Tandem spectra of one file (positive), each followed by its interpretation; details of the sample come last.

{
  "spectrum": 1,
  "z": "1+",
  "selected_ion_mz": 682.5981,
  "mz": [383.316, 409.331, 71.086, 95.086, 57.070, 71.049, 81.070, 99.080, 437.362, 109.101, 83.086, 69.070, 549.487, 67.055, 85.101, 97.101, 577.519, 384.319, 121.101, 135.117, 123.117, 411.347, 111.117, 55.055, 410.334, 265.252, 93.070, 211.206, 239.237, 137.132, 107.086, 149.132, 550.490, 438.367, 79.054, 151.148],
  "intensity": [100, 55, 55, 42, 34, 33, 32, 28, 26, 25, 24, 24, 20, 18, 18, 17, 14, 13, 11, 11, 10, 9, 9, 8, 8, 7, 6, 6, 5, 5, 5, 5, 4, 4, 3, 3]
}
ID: triacylglycerol; TG 38:1; C41H76O6; [M+NH4]+. Eluted at 4.1 min.

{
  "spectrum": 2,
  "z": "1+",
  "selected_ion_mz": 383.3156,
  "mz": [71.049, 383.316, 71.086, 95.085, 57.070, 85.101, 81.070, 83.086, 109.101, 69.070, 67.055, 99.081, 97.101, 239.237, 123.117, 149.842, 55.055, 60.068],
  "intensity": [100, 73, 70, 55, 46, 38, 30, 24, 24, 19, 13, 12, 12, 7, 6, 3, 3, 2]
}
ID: Ion formula C23H43O4+; adduct and structure open. May be an in-source fragment. Eluted at 4.1 min.

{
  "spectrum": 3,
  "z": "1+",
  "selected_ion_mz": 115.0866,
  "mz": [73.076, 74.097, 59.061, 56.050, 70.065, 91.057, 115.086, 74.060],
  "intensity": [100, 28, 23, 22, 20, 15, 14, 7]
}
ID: C5H11N2O+; most likely C5H10N2O as [M+H]+. No structure assigned. Eluted at 4.2 min.

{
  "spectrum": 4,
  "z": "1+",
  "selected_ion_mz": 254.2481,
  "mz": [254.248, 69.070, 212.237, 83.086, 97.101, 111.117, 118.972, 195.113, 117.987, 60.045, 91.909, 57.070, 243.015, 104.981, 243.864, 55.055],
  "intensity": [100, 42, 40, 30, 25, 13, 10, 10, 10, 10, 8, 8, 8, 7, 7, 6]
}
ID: Ion formula C16H32NO+; adduct and structure open. Eluted at 4.4 min.
Structure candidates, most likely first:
  0.09 N-[(Z)-tetradec-9-enyl]acetamide, CCCCC=CCCCCCCCCNC(C)=O as [M+H]+
  0.09 N-(3-hydroxytetradecan-2-yl)acetamide, CCCCCCCCCCCC(O)C(C)NC(C)=O as [M+H-H2O]+
  0.82 other

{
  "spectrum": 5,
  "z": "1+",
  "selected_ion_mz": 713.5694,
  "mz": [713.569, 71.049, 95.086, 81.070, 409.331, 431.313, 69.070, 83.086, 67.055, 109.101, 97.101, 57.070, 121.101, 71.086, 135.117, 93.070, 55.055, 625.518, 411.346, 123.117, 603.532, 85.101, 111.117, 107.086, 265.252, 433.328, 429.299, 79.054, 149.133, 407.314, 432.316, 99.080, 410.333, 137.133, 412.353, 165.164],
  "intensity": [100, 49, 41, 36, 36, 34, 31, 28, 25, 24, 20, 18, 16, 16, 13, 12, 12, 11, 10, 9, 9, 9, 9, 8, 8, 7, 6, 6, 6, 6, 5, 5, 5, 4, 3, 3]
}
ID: Tentative composition C43H78NaO6+. Eluted at 4.4 min.

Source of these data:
Mass spectrometer: Q Exactive
Method: C18 RP-UHPLC positive, Q Exactive
Run type: blank
Dataset: cheese cultures - Jan 2018
MassIVE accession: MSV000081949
